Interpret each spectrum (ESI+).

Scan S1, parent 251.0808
95.0855 , 4
120.0446 , 14 (C7H6NO+)
179.0607 , 2
181.0764 , 4 (C12H9N2+ (loss of C3H2O2))
193.0767 , 3
194.0842 , 3
195.0924 , 15 (C13H11N2+ (loss of C2O2))
196.0951 , 2
205.0765 , 27 (C14H9N2+ (loss of CH2O2))
206.0825 , 8
221.0717 , 12 (C14H9N2O+ (loss of CH2O))
222.0775 , 5
223.0509 , 10 (C13H7N2O2+ (loss of C2H4))
223.0870 , 100 (C14H11N2O+ (loss of CO))
224.0906 , 17
233.0714 , 4 (C15H9N2O+ (loss of H2O))
241.0614 , 5
251.0822 , 33 (precursor)
Call: Ion formula C15H11N2O2+; adduct and structure open. Confidence 1.00. Observed at 1047 s.

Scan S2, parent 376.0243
120.0445 , 10 (C7H6NO+)
146.0240 , 12
183.9719 , 6 (C8H4Cl2N+)
203.0012 , 5
239.9619 , 37 (C10H4Cl2NO2+)
241.9588 , 23
279.0325 , 9 (C16H8ClN2O+ (loss of CH4ClNO2))
322.0384 , 100 (C17H9ClN3O2+ (loss of H3ClO))
323.0225 , 18 (C14H11Cl2N3O2+•)
323.0415 , 20
324.0355 , 30
325.0199 , 5
340.0046 , 20 (C17H8Cl2N3O+ (loss of 2 H2O))
342.0018 , 12
342.1243 , 7
358.0151 , 34 (C17H10Cl2N3O2+ (loss of H2O))
359.0181 , 8
360.0124 , 22
Call: C17H12Cl2N3O3+; most likely C17H11Cl2N3O3 as [M+H]+. No structure assigned. Confidence 0.98. Observed at 1077 s.

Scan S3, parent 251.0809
120.0446 , 23 (C7H6NO+)
179.0606 , 2
181.0759 , 3
193.0760 , 2
194.0842 , 2
195.0921 , 16 (C13H11N2+ (loss of C2O2))
196.0950 , 2
205.0765 , 28 (C14H9N2+ (loss of CH2O2))
206.0823 , 8
221.0714 , 12 (C14H9N2O+ (loss of CH2O))
222.0776 , 5
223.0507 , 10 (C13H7N2O2+ (loss of C2H4))
223.0870 , 100 (C14H11N2O+ (loss of CO))
224.0905 , 17
233.0714 , 6 (C15H9N2O+ (loss of H2O))
241.0612 , 4
251.0822 , 32 (precursor)
Call: C15H11N2O2+; most likely C15H10N2O2 as [M+H]+. No structure assigned. Confidence 0.87. Observed at 1042 s.
Possible structures for C15H10N2O2 [M+H]+ (probability): O=c1c(CO)cc2nccc3c4ccccc4n1c23 0.17; other 0.83

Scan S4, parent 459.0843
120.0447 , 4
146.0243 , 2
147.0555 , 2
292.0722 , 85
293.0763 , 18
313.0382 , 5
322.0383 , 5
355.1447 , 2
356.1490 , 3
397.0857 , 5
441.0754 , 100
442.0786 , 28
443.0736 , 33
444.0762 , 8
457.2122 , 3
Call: Unassigned. Observed at 1048 s.

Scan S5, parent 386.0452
120.0449 , 9 (C7H6NO+)
209.0714 , 10 (C13H9N2O+)
296.0826 , 14
297.0895 , 8
298.0978 , 8 (C19H12N3O+ (loss of H2Cl2O))
305.0482 , 6 (C18H10ClN2O+ (loss of CH4ClNO))
317.1067 , 7
332.0590 , 100 (C19H11ClN3O+ (loss of H3ClO))
333.0647 , 34
334.0566 , 27
335.0625 , 8
350.0256 , 19 (C19H10Cl2N3+ (loss of 2 H2O))
351.0322 , 17 (C19H11Cl2N3+•)
352.0232 , 10
353.0298 , 9
368.0358 , 17 (C19H12Cl2N3O+ (loss of H2O))
370.0330 , 12
386.0466 , 40 (precursor)
Call: C19H14Cl2N3O2+; most likely C19H13Cl2N3O2 as [M+H]+. No structure assigned. Confidence 0.97. Observed at 1069 s.

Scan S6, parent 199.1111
83.0492 , 10 (C5H7O+)
91.0543 , 11 (C7H7+)
115.0545 , 10 (C9H7+ (loss of C5H8O))
117.0702 , 12 (C9H9+ (loss of C5H6O))
128.0623 , 8
129.0701 , 100 (C10H9+ (loss of C4H6O))
130.0736 , 12
141.0700 , 40 (C11H9+ (loss of C3H6O))
143.0856 , 27 (C11H11+ (loss of C3H4O))
153.0698 , 10 (C12H9+ (loss of C2H6O))
155.0858 , 55 (C12H11+ (loss of C2H4O))
165.0702 , 15 (C13H9+ (loss of CH6O))
166.0779 , 42 (C13H10+•)
171.1172 , 7 (C13H15+ (loss of CO))
179.0857 , 10
181.1014 , 91 (C14H13+ (loss of H2O))
182.1048 , 16
199.1122 , 61 (precursor)
Call: Ion formula C14H15O+; adduct and structure open. Confidence 1.00. Observed at 1043 s.

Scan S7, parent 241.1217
129.0701 , 60 (C10H9+)
143.0858 , 27 (C11H11+ (loss of C5H6O2))
155.0869 , 13
171.1178 , 40 (C13H15+ (loss of C3H2O2))
181.1014 , 43 (C14H13+ (loss of C2H4O2))
183.0811 , 60 (C13H11O+ (loss of C3H6O))
184.0844 , 12
190.0293 , 15
193.0770 , 17
195.1177 , 19 (C15H15+ (loss of CH2O2))
199.1123 , 100 (C14H15O+ (loss of C2H2O))
200.1154 , 14
209.0711 , 29
223.0509 , 50
223.0871 , 41
226.0866 , 25
229.0533 , 20
239.1181 , 13
Call: Ion formula C16H17O2+; adduct and structure open. Confidence 0.99. Observed at 1096 s.

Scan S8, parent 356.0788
120.0446 , 10 (C7H6NO+)
253.0533 , 4
261.0900 , 5
270.1032 , 17 (C18H12N3+ (loss of H3ClO3))
288.0774 , 10
289.0849 , 13 (C17H11N3O2+•)
296.0592 , 44 (C16H11ClN3O+ (loss of C2H4O2))
297.0623 , 9
298.0563 , 14
306.0435 , 46 (C17H9ClN3O+ (loss of CH6O2))
307.0276 , 23 (C17H8ClN2O2+ (loss of CH7NO))
307.0450 , 9
308.0399 , 16
309.0254 , 7
324.0540 , 100 (C17H11ClN3O2+ (loss of CH4O))
325.0572 , 22
326.0515 , 33
327.0544 , 6
Call: C18H15ClN3O3+; most likely C18H14ClN3O3 as [M+H]+. No structure assigned. Confidence 0.98. Observed at 1062 s.

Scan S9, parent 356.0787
120.0447 , 10 (C7H6NO+)
261.0901 , 5
270.1033 , 19 (C18H12N3+ (loss of H3ClO3))
288.0775 , 10
289.0847 , 13 (C17H11N3O2+•)
296.0591 , 43 (C16H11ClN3O+ (loss of C2H4O2))
297.0624 , 9
298.0564 , 14
306.0435 , 47 (C17H9ClN3O+ (loss of CH6O2))
307.0275 , 24 (C17H8ClN2O2+ (loss of CH7NO))
307.0452 , 9
308.0397 , 16
309.0256 , 8
324.0540 , 100 (C17H11ClN3O2+ (loss of CH4O))
325.0573 , 22
326.0515 , 34
327.0547 , 6
356.0808 , 4 (precursor)
Call: C18H15ClN3O3+; most likely C18H14ClN3O3 as [M+H]+. No structure assigned. Confidence 0.98. Observed at 1063 s.

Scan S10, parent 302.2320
69.0699 , 13 (C5H9+)
83.0857 , 4 (C6H11+)
86.0965 , 100 (C5H12N+)
87.1000 , 6
93.0701 , 3
95.0857 , 3
97.0650 , 4 (C6H9O+)
107.0857 , 4 (C8H11+)
111.1172 , 2
132.1022 , 36 (C6H14NO2+)
133.1056 , 3
134.0601 , 2
135.1170 , 7 (C10H15+)
144.0448 , 4
162.0551 , 5
274.0059 , 2
276.0215 , 5
Call: C16H32NO4+; most likely C16H31NO4 as [M+H]+. No structure assigned. Likely class: Carboxylic acids and derivatives. Confidence 0.97. Observed at 1097 s.

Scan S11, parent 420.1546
209.0714 , 11 (C13H9N2O+)
221.0714 , 97 (C14H9N2O+)
222.0763 , 19
223.0869 , 26 (C14H11N2O+)
226.0744 , 53 (C13H10N2O2+•)
233.0715 , 84 (C15H9N2O+)
234.0752 , 14
241.0977 , 19 (C14H13N2O2+)
251.0823 , 50 (C15H11N2O2+)
252.0867 , 10
285.1161 , 16 (C20H15NO+•)
324.1139 , 46 (C21H14N3O+ (loss of C2H8O4))
325.1171 , 11
337.0852 , 24
340.1087 , 12 (C21H14N3O2+ (loss of C2H8O3))
352.1088 , 100 (C22H14N3O2+ (loss of CH8O3))
353.1122 , 25
370.1194 , 32 (C22H16N3O3+ (loss of CH6O2))
Call: C23H22N3O5+; most likely C23H21N3O5 as [M+H]+. No structure assigned. Confidence 0.98. Observed at 1051 s.

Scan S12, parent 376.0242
120.0447 , 9 (C7H6NO+)
146.0239 , 12
183.9719 , 4 (C8H4Cl2N+)
239.9618 , 27 (C10H4Cl2NO2+)
241.9590 , 16
279.0325 , 13 (C16H8ClN2O+ (loss of CH4ClNO2))
322.0382 , 100 (C17H9ClN3O2+ (loss of H3ClO))
323.0225 , 16 (C14H11Cl2N3O2+•)
323.0411 , 19
324.0353 , 29
325.0194 , 4
325.0383 , 4
340.0047 , 15 (C17H8Cl2N3O+ (loss of 2 H2O))
340.9886 , 5 (C17H7Cl2N2O2+ (loss of H2O + NH3))
342.0014 , 9
358.0150 , 24 (C17H10Cl2N3O2+ (loss of H2O))
359.0178 , 6
360.0122 , 15
Call: C17H12Cl2N3O3+; most likely C17H11Cl2N3O3 as [M+H]+. No structure assigned. Confidence 0.98. Observed at 1079 s.

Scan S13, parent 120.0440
65.0385 , 79 (C5H5+ (loss of C2HNO))
66.0420 , 5
92.0495 , 100 (C6H6N+ (loss of CO))
93.0530 , 6
120.0445 , 14 (precursor)
Call: Ion formula C7H6NO+; adduct and structure open. Confidence 1.00. Observed at 1054 s.

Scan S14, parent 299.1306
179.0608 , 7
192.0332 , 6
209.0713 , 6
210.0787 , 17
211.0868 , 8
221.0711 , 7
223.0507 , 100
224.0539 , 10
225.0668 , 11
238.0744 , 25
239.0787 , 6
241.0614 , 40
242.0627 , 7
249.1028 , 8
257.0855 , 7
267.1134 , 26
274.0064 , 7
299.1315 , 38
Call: No annotation. Observed at 1076 s.

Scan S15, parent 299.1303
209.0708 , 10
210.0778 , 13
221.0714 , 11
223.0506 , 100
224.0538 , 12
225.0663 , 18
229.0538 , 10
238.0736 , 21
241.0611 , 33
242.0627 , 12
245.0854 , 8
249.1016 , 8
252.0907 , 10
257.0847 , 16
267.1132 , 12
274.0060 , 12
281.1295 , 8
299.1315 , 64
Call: Unassigned. Observed at 1074 s.

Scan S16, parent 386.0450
120.0445 , 9 (C7H6NO+)
209.0714 , 13 (C13H9N2O+)
296.0820 , 14
297.0892 , 8
298.0981 , 8 (C19H12N3O+ (loss of H2Cl2O))
305.0475 , 7 (C18H10ClN2O+ (loss of CH4ClNO))
317.1062 , 10
332.0589 , 100 (C19H11ClN3O+ (loss of H3ClO))
333.0645 , 37
334.0565 , 29
335.0620 , 7
350.0254 , 30 (C19H10Cl2N3+ (loss of 2 H2O))
351.0324 , 27 (C19H11Cl2N3+•)
352.0226 , 16
353.0294 , 14
368.0357 , 16 (C19H12Cl2N3O+ (loss of H2O))
370.0322 , 9
386.0464 , 35 (precursor)
Call: C19H14Cl2N3O2+; most likely C19H13Cl2N3O2 as [M+H]+. No structure assigned. Confidence 0.97. Observed at 1068 s.

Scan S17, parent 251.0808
120.0447 , 14 (C7H6NO+)
181.0764 , 3
194.0841 , 2
195.0920 , 14 (C13H11N2+ (loss of C2O2))
205.0764 , 24 (C14H9N2+ (loss of CH2O2))
206.0826 , 6
221.0713 , 13 (C14H9N2O+ (loss of CH2O))
222.0777 , 5
223.0508 , 9 (C13H7N2O2+ (loss of C2H4))
223.0871 , 100 (C14H11N2O+ (loss of CO))
224.0904 , 17
233.0714 , 5 (C15H9N2O+ (loss of H2O))
241.0613 , 3
251.0822 , 31 (precursor)
Call: C15H11N2O2+; most likely C15H10N2O2 as [M+H]+. No structure assigned. Confidence 0.87. Observed at 1044 s.
Possible structures for C15H10N2O2 [M+H]+ (probability): O=c1c(CO)cc2nccc3c4ccccc4n1c23 0.17; other 0.83

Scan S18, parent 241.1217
129.0701 , 51 (C10H9+)
143.0863 , 21 (C11H11+ (loss of C5H6O2))
155.0857 , 14 (C12H11+ (loss of C4H6O2))
171.1169 , 43 (C13H15+ (loss of C3H2O2))
181.0760 , 10
181.1016 , 41 (C14H13+ (loss of C2H4O2))
183.0812 , 63 (C13H11O+ (loss of C3H6O))
184.0839 , 11
193.0760 , 10
195.1170 , 19 (C15H15+ (loss of CH2O2))
199.1123 , 100 (C14H15O+ (loss of C2H2O))
200.1161 , 18
209.0712 , 28
210.0774 , 10
223.0508 , 41
223.0872 , 37
226.0871 , 25
239.1182 , 18
Call: Ion formula C16H17O2+; adduct and structure open. Confidence 0.99. Observed at 1094 s.

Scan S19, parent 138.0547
65.0386 , 17 (C5H5+ (loss of C2H3NO2))
92.0496 , 86 (C6H6N+ (loss of CH2O2))
93.0530 , 6
120.0446 , 100 (C7H6NO+ (loss of H2O))
121.0480 , 10
Call: Ion formula C7H8NO2+; adduct and structure open. Confidence 1.00. Observed at 1088 s.

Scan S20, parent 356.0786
120.0445 , 10 (C7H6NO+)
261.0903 , 5
270.1033 , 22 (C18H12N3+ (loss of H3ClO3))
288.0775 , 11
289.0848 , 13 (C17H11N3O2+•)
296.0593 , 42 (C16H11ClN3O+ (loss of C2H4O2))
297.0622 , 8
298.0564 , 13
306.0436 , 46 (C17H9ClN3O+ (loss of CH6O2))
307.0277 , 23 (C17H8ClN2O2+ (loss of CH7NO))
307.0451 , 9
308.0400 , 16
309.0257 , 7
324.0540 , 100 (C17H11ClN3O2+ (loss of CH4O))
325.0573 , 22
326.0514 , 33
327.0543 , 5
356.0804 , 4 (precursor)
Call: C18H15ClN3O3+; most likely C18H14ClN3O3 as [M+H]+. No structure assigned. Confidence 0.98. Observed at 1065 s.

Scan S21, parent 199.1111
83.0492 , 8 (C5H7O+)
91.0544 , 13 (C7H7+)
115.0547 , 12 (C9H7+ (loss of C5H8O))
117.0702 , 13 (C9H9+ (loss of C5H6O))
129.0701 , 100 (C10H9+ (loss of C4H6O))
130.0737 , 12
141.0700 , 37 (C11H9+ (loss of C3H6O))
143.0857 , 27 (C11H11+ (loss of C3H4O))
153.0704 , 10 (C12H9+ (loss of C2H6O))
155.0860 , 52 (C12H11+ (loss of C2H4O))
165.0701 , 12 (C13H9+ (loss of CH6O))
166.0781 , 46 (C13H10+•)
171.1174 , 8 (C13H15+ (loss of CO))
179.0859 , 11
181.1016 , 95 (C14H13+ (loss of H2O))
182.1050 , 17
197.0714 , 11
199.1122 , 63 (precursor)
Call: Ion formula C14H15O+; adduct and structure open. Confidence 1.00. Observed at 1046 s.

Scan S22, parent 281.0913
179.0609 , 4 (C12H7N2+)
197.0712 , 3
207.0560 , 13 (C13H7N2O+ (loss of C3H6O2))
209.0715 , 7 (C13H9N2O+ (loss of C3H4O2))
225.0666 , 3
235.0505 , 100
236.0542 , 16
Call: C16H13N2O3+; most likely C16H12N2O3 as [M+H]+. No structure assigned. Confidence 0.94. Observed at 1096 s.

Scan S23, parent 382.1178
120.0444 , 3
198.1857 , 3
233.0711 , 5 (C15H9N2O+)
243.9562 , 8
249.0300 , 3
267.0405 , 4
322.0978 , 9 (C21H12N3O+ (loss of C2H4O2))
324.0359 , 19
325.0201 , 4
325.0387 , 6
336.1137 , 100 (C22H14N3O+ (loss of CH2O2))
337.1169 , 24
338.1205 , 3
343.9993 , 4
362.0101 , 8
364.1086 , 61 (C23H14N3O2+ (loss of H2O))
365.1120 , 16
382.1189 , 12 (precursor)
Call: C23H16N3O3+; most likely C23H15N3O3 as [M+H]+. No structure assigned. Confidence 0.97. Observed at 1078 s.

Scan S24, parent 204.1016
87.0441 , 3
130.0648 , 4 (C9H8N+ (loss of C3H6O2))
143.0731 , 7
158.0968 , 24 (C11H12N+ (loss of CH2O2))
159.1003 , 3
180.0217 , 3
184.0763 , 4
186.0918 , 100 (C12H12NO+ (loss of H2O))
187.0949 , 14
204.1023 , 7 (precursor)
Call: C12H14NO2+; most likely C12H13NO2 as [M+H]+. No structure assigned. Confidence 0.91. Observed at 1067 s.

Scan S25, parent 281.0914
179.0609 , 4 (C12H7N2+)
197.0714 , 2
207.0557 , 12 (C13H7N2O+ (loss of C3H6O2))
209.0713 , 7 (C13H9N2O+ (loss of C3H4O2))
225.0659 , 3
235.0506 , 100
236.0540 , 16
279.1133 , 2
Call: C16H13N2O3+; most likely C16H12N2O3 as [M+H]+. No structure assigned. Confidence 0.94. Observed at 1095 s.

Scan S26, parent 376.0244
120.0447 , 9 (C7H6NO+)
146.0239 , 11
183.9717 , 7 (C8H4Cl2N+)
239.9619 , 44 (C10H4Cl2NO2+)
241.9590 , 25
279.0325 , 9 (C16H8ClN2O+ (loss of CH4ClNO2))
322.0383 , 100 (C17H9ClN3O2+ (loss of H3ClO))
323.0225 , 19 (C14H11Cl2N3O2+•)
323.0413 , 21
324.0353 , 29
325.0203 , 5
325.0382 , 5
340.0044 , 20 (C17H8Cl2N3O+ (loss of 2 H2O))
342.0012 , 14
342.1243 , 8
358.0150 , 37 (C17H10Cl2N3O2+ (loss of H2O))
359.0179 , 7
360.0121 , 24
Call: C17H12Cl2N3O3+; most likely C17H11Cl2N3O3 as [M+H]+. No structure assigned. Confidence 0.98. Observed at 1076 s.

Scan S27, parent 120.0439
65.0385 , 88 (C5H5+ (loss of C2HNO))
66.0420 , 6
92.0496 , 100 (C6H6N+ (loss of CO))
93.0530 , 6
120.0446 , 16 (precursor)
Call: Ion formula C7H6NO+; adduct and structure open. Confidence 1.00. Observed at 1056 s.

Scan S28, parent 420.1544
209.0714 , 12 (C13H9N2O+)
221.0715 , 96 (C14H9N2O+)
222.0761 , 22
223.0869 , 28 (C14H11N2O+)
226.0741 , 51 (C13H10N2O2+•)
233.0714 , 85 (C15H9N2O+)
234.0751 , 15
241.0975 , 17 (C14H13N2O2+)
251.0821 , 50 (C15H11N2O2+)
252.0860 , 9
324.1139 , 45 (C21H14N3O+ (loss of C2H8O4))
325.1174 , 10
337.0853 , 23
340.1089 , 11 (C21H14N3O2+ (loss of C2H8O3))
352.1085 , 100 (C22H14N3O2+ (loss of CH8O3))
353.1120 , 25
370.1194 , 30 (C22H16N3O3+ (loss of CH6O2))
371.1224 , 8
Call: C23H22N3O5+; most likely C23H21N3O5 as [M+H]+. No structure assigned. Confidence 0.98. Observed at 1050 s.

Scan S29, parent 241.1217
129.0700 , 53 (C10H9+)
143.0857 , 21 (C11H11+ (loss of C5H6O2))
171.1173 , 44 (C13H15+ (loss of C3H2O2))
181.0762 , 15
181.1014 , 53 (C14H13+ (loss of C2H4O2))
183.0807 , 73 (C13H11O+ (loss of C3H6O))
184.0843 , 14
193.0764 , 25
194.0666 , 15
195.1180 , 20 (C15H15+ (loss of CH2O2))
199.1123 , 100 (C14H15O+ (loss of C2H2O))
200.1159 , 17
209.0708 , 36
210.0779 , 22
223.0502 , 54
223.0868 , 49
226.0869 , 26
239.1182 , 30
Call: Ion formula C16H17O2+; adduct and structure open. Confidence 0.99. Observed at 1092 s.

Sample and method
Organism or sample type: Pseudomonas aurantiaca
Instrument: maXis
Preparation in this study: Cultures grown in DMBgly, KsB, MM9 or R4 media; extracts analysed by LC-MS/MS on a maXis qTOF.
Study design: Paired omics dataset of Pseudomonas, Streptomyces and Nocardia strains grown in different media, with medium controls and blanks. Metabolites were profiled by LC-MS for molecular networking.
Sample: strain: PB-St2
Project: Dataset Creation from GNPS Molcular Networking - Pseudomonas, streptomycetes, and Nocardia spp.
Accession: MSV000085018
